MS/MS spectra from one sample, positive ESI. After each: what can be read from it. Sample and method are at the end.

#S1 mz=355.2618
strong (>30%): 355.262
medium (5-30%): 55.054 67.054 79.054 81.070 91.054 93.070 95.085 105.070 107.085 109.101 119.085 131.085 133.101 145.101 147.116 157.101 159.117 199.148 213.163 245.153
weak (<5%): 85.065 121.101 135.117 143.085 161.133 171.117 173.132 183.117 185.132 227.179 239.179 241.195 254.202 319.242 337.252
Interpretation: Composition C24H35O2+; not identified further. Possibly formed in the source. Confidence 1.00. Retention 6.2 min.
Annotated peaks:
m/z 55.054 C4H7+
m/z 67.054 C5H7+
m/z 79.054 C6H7+
m/z 81.070 C6H9+
m/z 85.065 C5H9O+
m/z 91.054 C7H7+
m/z 93.070 C7H9+
m/z 95.085 C7H11+
m/z 105.070 C8H9+
m/z 107.085 C8H11+
m/z 109.101 C8H13+
m/z 119.085 C9H11+
m/z 121.101 C9H13+
m/z 131.085 C10H11+
m/z 133.101 C10H13+
m/z 135.117 C10H15+
m/z 143.085 C11H11+
m/z 145.101 C11H13+
m/z 147.116 C11H15+
m/z 157.101 C12H13+ loss of C12H22O2
m/z 159.117 C12H15+ loss of C12H20O2
m/z 161.133 C12H17+ loss of C12H18O2
m/z 171.117 C13H15+ loss of C11H20O2
m/z 173.132 C13H17+ loss of C11H18O2
m/z 183.117 C14H15+ loss of C10H20O2
m/z 185.132 C14H17+ loss of C10H18O2
m/z 199.148 C15H19+ loss of C9H16O2
m/z 213.163 C16H21+ loss of C8H14O2
m/z 227.179 C17H23+ loss of C7H12O2
m/z 239.179 C18H23+ loss of C6H12O2
m/z 241.195 C18H25+ loss of C6H10O2
m/z 245.153 C16H21O2+ loss of C8H14
m/z 254.202 C19H26+•
m/z 319.242 C24H31+ loss of 2 H2O
m/z 337.252 C24H33O+ loss of H2O
m/z 355.262 C24H35O2+ (precursor)

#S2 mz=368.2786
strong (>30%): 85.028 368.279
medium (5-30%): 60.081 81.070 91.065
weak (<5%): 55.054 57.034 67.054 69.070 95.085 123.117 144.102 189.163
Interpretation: Composition C21H38NO4+; not identified further. Class: Fatty Acyls. Confidence 1.00. Retention 6.2 min.
Annotated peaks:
m/z 60.081 C3H10N+
m/z 67.054 C5H7+
m/z 81.070 C6H9+
m/z 85.028 C4H5O2+
m/z 95.085 C7H11+
m/z 368.279 C21H38NO4+ (precursor)

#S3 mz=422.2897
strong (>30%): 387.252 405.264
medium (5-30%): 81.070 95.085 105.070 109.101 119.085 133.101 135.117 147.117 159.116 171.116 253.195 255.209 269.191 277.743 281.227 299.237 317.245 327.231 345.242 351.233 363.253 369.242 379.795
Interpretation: C24H40NO5+; most likely C24H36O5 as [M+NH4]+. No structure assigned. Class: Steroids and steroid derivatives. Confidence 0.84. Retention 6.1 min.
Annotated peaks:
m/z 81.070 C6H9+
m/z 95.085 C7H11+
m/z 105.070 C8H9+
m/z 109.101 C8H13+
m/z 119.085 C9H11+
m/z 133.101 C10H13+
m/z 135.117 C10H15+
m/z 147.117 C11H15+
m/z 159.116 C12H15+
m/z 171.116 C13H15+
m/z 281.227 C21H29+ loss of C3H11NO5
m/z 299.237 C21H31O+ loss of C3H9NO4
m/z 327.231 C22H31O2+ loss of C2H9NO3
m/z 345.242 C22H33O3+ loss of C2H7NO2
m/z 363.253 C22H35O4+ loss of C2H5NO
m/z 369.242 C24H33O3+ loss of 2 H2O + NH3
m/z 387.252 C24H35O4+ loss of H2O + NH3
m/z 405.264 C24H37O5+ loss of NH3

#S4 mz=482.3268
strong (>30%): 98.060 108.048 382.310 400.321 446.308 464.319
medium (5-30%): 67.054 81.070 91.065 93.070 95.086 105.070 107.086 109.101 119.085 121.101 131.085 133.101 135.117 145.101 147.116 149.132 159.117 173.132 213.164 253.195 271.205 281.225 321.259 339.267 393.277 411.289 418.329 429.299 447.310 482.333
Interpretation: Composition C27H48NO4S+; not identified further. Confidence 0.96. Retention 6.1 min.
Annotated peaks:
m/z 67.054 C5H7+
m/z 81.070 C6H9+
m/z 93.070 C7H9+
m/z 95.086 C7H11+
m/z 98.060 C5H8NO+
m/z 105.070 C8H9+
m/z 107.086 C8H11+
m/z 108.048 C3H10NOS+
m/z 109.101 C8H13+
m/z 119.085 C9H11+
m/z 121.101 C9H13+
m/z 131.085 C10H11+
m/z 133.101 C10H13+
m/z 135.117 C10H15+
m/z 145.101 C11H13+
m/z 147.116 C11H15+
m/z 149.132 C11H17+
m/z 159.117 C12H15+
m/z 173.132 C13H17+
m/z 213.164 C16H21+
m/z 253.195 C19H25+
m/z 271.205 C19H27O+
m/z 321.259 C24H33+ loss of C3H15NO4S
m/z 339.267 C24H35O+ loss of C3H13NO3S
m/z 382.310 C26H40NO+ loss of CH8O3S
m/z 400.321 C26H42NO2+ loss of CH6O2S
m/z 446.308 C27H44NO2S+ loss of 2 H2O
m/z 464.319 C27H46NO3S+ loss of H2O
m/z 482.333 C27H48NO4S+ (precursor)

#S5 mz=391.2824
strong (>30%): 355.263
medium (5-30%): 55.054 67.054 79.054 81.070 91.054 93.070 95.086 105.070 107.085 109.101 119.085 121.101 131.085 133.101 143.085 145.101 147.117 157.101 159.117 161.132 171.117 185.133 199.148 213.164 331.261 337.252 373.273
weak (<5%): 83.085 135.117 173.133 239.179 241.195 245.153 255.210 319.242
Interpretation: Neutral formula C24H40O5 ([M+H-H2O]+); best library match cholic acid, SMILES CC(CCC(=O)O)C1CCC2C3C(O)CC4CC(O)CCC4(C)C3CC(O)C12C. Class: Steroids and steroid derivatives. Retention 6.2 min.
Annotated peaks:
m/z 55.054 C4H7+
m/z 67.054 C5H7+
m/z 79.054 C6H7+
m/z 81.070 C6H9+
m/z 83.085 C6H11+
m/z 91.054 C7H7+
m/z 93.070 C7H9+
m/z 95.086 C7H11+
m/z 105.070 C8H9+
m/z 107.085 C8H11+
m/z 109.101 C8H13+
m/z 119.085 C9H11+
m/z 121.101 C9H13+
m/z 131.085 C10H11+
m/z 133.101 C10H13+
m/z 135.117 C10H15+
m/z 143.085 C11H11+
m/z 145.101 C11H13+
m/z 147.117 C11H15+
m/z 157.101 C12H13+
m/z 159.117 C12H15+
m/z 161.132 C12H17+
m/z 171.117 C13H15+
m/z 173.133 C13H17+
m/z 185.133 C14H17+
m/z 199.148 C15H19+ loss of C9H20O4
m/z 213.164 C16H21+ loss of C8H18O4
m/z 241.195 C18H25+ loss of C6H14O4
m/z 245.153 C16H21O2+ loss of C8H18O2
m/z 337.252 C24H33O+ loss of 3 H2O
m/z 355.263 C24H35O2+ loss of 2 H2O
m/z 373.273 C24H37O3+ loss of H2O

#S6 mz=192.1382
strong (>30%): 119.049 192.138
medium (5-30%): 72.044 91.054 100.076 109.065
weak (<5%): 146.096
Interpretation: Putatively DEET (C12H17NO, [M+H]+): CCN(CC)C(=O)c1cccc(C)c1. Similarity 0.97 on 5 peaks. Retention 6.1 min.
Annotated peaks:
m/z 72.044 C3H6NO+ loss of C9H12
m/z 91.054 C7H7+ (piece *c1cccc(C)c1)
m/z 100.076 C5H10NO+ (piece *C(=O)N(CC)CC)
m/z 109.065 C7H9O+ loss of C5H9N
m/z 119.049 C8H7O+ (piece *C(=O)c1cccc(C)c1)
m/z 192.138 C12H18NO+ (precursor)

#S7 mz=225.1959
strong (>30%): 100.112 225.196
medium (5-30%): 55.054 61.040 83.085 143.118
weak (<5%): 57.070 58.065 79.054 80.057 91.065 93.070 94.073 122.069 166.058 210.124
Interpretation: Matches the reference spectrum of Dicyclohexylurea. Formula C13H24N2O, ion [M+H]+, structure O=C(NC1CCCCC1)NC1CCCCC1. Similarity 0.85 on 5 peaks. Retention 6.1 min.
Annotated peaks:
m/z 55.054 C4H7+ loss of C9H18N2O
m/z 83.085 C6H11+ (piece *C1CCCCC1)
m/z 100.112 C6H14N+ (piece *NC1CCCCC1)
m/z 143.118 C7H15N2O+ (piece *NC(=O)NC1CCCCC1)
m/z 225.196 C13H25N2O+ (precursor)

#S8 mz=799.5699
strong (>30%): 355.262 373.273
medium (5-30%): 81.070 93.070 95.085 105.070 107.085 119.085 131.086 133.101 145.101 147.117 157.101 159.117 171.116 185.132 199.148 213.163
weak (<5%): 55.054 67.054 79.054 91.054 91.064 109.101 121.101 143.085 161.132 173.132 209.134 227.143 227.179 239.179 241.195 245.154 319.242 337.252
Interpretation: Composition C48H79O9+; not identified further. This ion alone may not settle the call. Confidence 0.91. Retention 6.2 min.
Annotated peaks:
m/z 55.054 C4H7+
m/z 79.054 C6H7+
m/z 81.070 C6H9+
m/z 91.054 C7H7+
m/z 93.070 C7H9+
m/z 95.085 C7H11+
m/z 105.070 C8H9+
m/z 107.085 C8H11+
m/z 109.101 C8H13+
m/z 119.085 C9H11+
m/z 121.101 C9H13+
m/z 131.086 C10H11+
m/z 133.101 C10H13+
m/z 143.085 C11H11+
m/z 145.101 C11H13+
m/z 147.117 C11H15+
m/z 157.101 C12H13+
m/z 159.117 C12H15+
m/z 161.132 C12H17+
m/z 171.116 C13H15+
m/z 173.132 C13H17+
m/z 185.132 C14H17+
m/z 199.148 C15H19+
m/z 213.163 C16H21+
m/z 227.179 C17H23+
m/z 239.179 C18H23+
m/z 245.154 C16H21O2+
m/z 319.242 C24H31+
m/z 337.252 C24H33O+
m/z 355.262 C24H35O2+
m/z 373.273 C24H37O3+

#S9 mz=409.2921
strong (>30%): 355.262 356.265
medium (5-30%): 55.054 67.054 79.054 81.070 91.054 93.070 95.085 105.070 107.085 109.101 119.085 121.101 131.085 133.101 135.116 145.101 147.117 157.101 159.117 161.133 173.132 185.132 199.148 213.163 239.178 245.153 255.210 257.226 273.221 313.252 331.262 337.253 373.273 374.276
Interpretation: C24H41O5+; most likely C24H40O5 as [M+H]+. No structure assigned. Class: Steroids and steroid derivatives. Confidence 0.91. Retention 6.1 min.
Annotated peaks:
m/z 55.054 C4H7+
m/z 67.054 C5H7+
m/z 79.054 C6H7+
m/z 81.070 C6H9+
m/z 91.054 C7H7+
m/z 93.070 C7H9+
m/z 95.085 C7H11+
m/z 105.070 C8H9+
m/z 107.085 C8H11+
m/z 109.101 C8H13+
m/z 119.085 C9H11+
m/z 121.101 C9H13+
m/z 131.085 C10H11+
m/z 133.101 C10H13+
m/z 135.116 C10H15+
m/z 145.101 C11H13+
m/z 147.117 C11H15+
m/z 157.101 C12H13+
m/z 159.117 C12H15+
m/z 161.133 C12H17+
m/z 173.132 C13H17+
m/z 185.132 C14H17+
m/z 199.148 C15H19+
m/z 213.163 C16H21+ loss of C8H20O5
m/z 257.226 C19H29+ loss of C5H12O5
m/z 273.221 C19H29O+ loss of C5H12O4
m/z 313.252 C22H33O+ loss of C2H8O4
m/z 331.262 C22H35O2+ loss of C2H6O3
m/z 337.253 C24H33O+ loss of H8O4
m/z 355.262 C24H35O2+ loss of 3 H2O
m/z 373.273 C24H37O3+ loss of 2 H2O

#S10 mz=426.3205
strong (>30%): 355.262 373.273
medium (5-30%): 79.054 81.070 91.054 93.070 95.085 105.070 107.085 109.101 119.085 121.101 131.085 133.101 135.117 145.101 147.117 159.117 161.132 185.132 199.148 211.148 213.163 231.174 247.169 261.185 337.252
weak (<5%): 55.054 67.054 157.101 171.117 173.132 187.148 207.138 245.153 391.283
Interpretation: [M+NH4]+ of cholic acid (C24H40O5); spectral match. CC(CCC(=O)O)C1CCC2C3C(O)CC4CC(O)CCC4(C)C3CC(O)C12C. Retention 6.1 min.
Annotated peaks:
m/z 55.054 C4H7+
m/z 67.054 C5H7+
m/z 79.054 C6H7+
m/z 81.070 C6H9+
m/z 91.054 C7H7+
m/z 93.070 C7H9+
m/z 95.085 C7H11+
m/z 105.070 C8H9+
m/z 107.085 C8H11+
m/z 109.101 C8H13+
m/z 119.085 C9H11+
m/z 121.101 C9H13+
m/z 131.085 C10H11+
m/z 133.101 C10H13+
m/z 135.117 C10H15+
m/z 145.101 C11H13+
m/z 147.117 C11H15+
m/z 157.101 C12H13+
m/z 159.117 C12H15+
m/z 161.132 C12H17+
m/z 171.117 C13H15+
m/z 173.132 C13H17+
m/z 185.132 C14H17+
m/z 187.148 C14H19+
m/z 199.148 C15H19+
m/z 211.148 C16H19+
m/z 213.163 C16H21+
m/z 337.252 C24H33O+ loss of H11NO4
m/z 355.262 C24H35O2+ loss of H9NO3
m/z 373.273 C24H37O3+ loss of 2 H2O + NH3
m/z 391.283 C24H39O4+ loss of H2O + NH3

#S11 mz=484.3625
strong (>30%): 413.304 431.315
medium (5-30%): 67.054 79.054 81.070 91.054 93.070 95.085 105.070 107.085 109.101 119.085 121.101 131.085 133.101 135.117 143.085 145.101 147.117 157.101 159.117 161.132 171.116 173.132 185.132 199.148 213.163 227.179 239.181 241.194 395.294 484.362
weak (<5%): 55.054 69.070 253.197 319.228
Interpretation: Composition C27H50NO6+; not identified further. Confidence 1.00. Retention 6.2 min.
Annotated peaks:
m/z 55.054 C4H7+
m/z 67.054 C5H7+
m/z 69.070 C5H9+
m/z 79.054 C6H7+
m/z 81.070 C6H9+
m/z 91.054 C7H7+
m/z 93.070 C7H9+
m/z 95.085 C7H11+
m/z 105.070 C8H9+
m/z 107.085 C8H11+
m/z 109.101 C8H13+
m/z 119.085 C9H11+
m/z 121.101 C9H13+
m/z 131.085 C10H11+
m/z 133.101 C10H13+
m/z 135.117 C10H15+
m/z 143.085 C11H11+
m/z 145.101 C11H13+
m/z 147.117 C11H15+
m/z 157.101 C12H13+
m/z 159.117 C12H15+
m/z 161.132 C12H17+
m/z 171.116 C13H15+
m/z 173.132 C13H17+
m/z 185.132 C14H17+
m/z 199.148 C15H19+
m/z 213.163 C16H21+
m/z 227.179 C17H23+
m/z 241.194 C18H25+
m/z 395.294 C27H39O2+ loss of H11NO4
m/z 413.304 C27H41O3+ loss of H9NO3
m/z 431.315 C27H43O4+ loss of 2 H2O + NH3
m/z 484.362 C27H50NO6+ (precursor)

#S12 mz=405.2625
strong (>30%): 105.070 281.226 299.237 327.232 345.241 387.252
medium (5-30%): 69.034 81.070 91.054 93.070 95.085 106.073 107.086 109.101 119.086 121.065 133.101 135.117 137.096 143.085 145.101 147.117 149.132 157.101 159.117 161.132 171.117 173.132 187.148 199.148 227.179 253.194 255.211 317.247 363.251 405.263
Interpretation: Composition C24H37O5+; not identified further. Class: Steroids and steroid derivatives. Confidence 0.99. Retention 6.0 min.
Annotated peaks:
m/z 69.034 C4H5O+
m/z 81.070 C6H9+
m/z 91.054 C7H7+
m/z 93.070 C7H9+
m/z 95.085 C7H11+
m/z 105.070 C8H9+
m/z 107.086 C8H11+
m/z 109.101 C8H13+
m/z 119.086 C9H11+
m/z 121.065 C8H9O+
m/z 133.101 C10H13+
m/z 135.117 C10H15+
m/z 137.096 C9H13O+
m/z 143.085 C11H11+
m/z 145.101 C11H13+
m/z 147.117 C11H15+
m/z 149.132 C11H17+
m/z 157.101 C12H13+
m/z 159.117 C12H15+
m/z 161.132 C12H17+
m/z 171.117 C13H15+
m/z 173.132 C13H17+
m/z 187.148 C14H19+
m/z 199.148 C15H19+
m/z 227.179 C17H23+ loss of C7H14O5
m/z 255.211 C19H27+ loss of C5H10O5
m/z 281.226 C21H29+ loss of C3H8O5
m/z 299.237 C21H31O+ loss of C3H6O4
m/z 317.247 C21H33O2+ loss of C3H4O3
m/z 327.232 C22H31O2+ loss of C2H6O3
m/z 345.241 C22H33O3+ loss of C2H4O2
m/z 387.252 C24H35O4+ loss of H2O
m/z 405.263 C24H37O5+ (precursor)

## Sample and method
Organism or sample type: Mus musculus
MS platform: Q Exactive
Study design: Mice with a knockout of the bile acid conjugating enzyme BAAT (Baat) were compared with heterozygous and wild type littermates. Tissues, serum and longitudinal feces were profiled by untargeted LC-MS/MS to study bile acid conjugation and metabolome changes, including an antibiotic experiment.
Material: gallbladder
Genotype: Baat knockout
Extract: 70% methanol
Title: BAAT knockout mouse metabolome
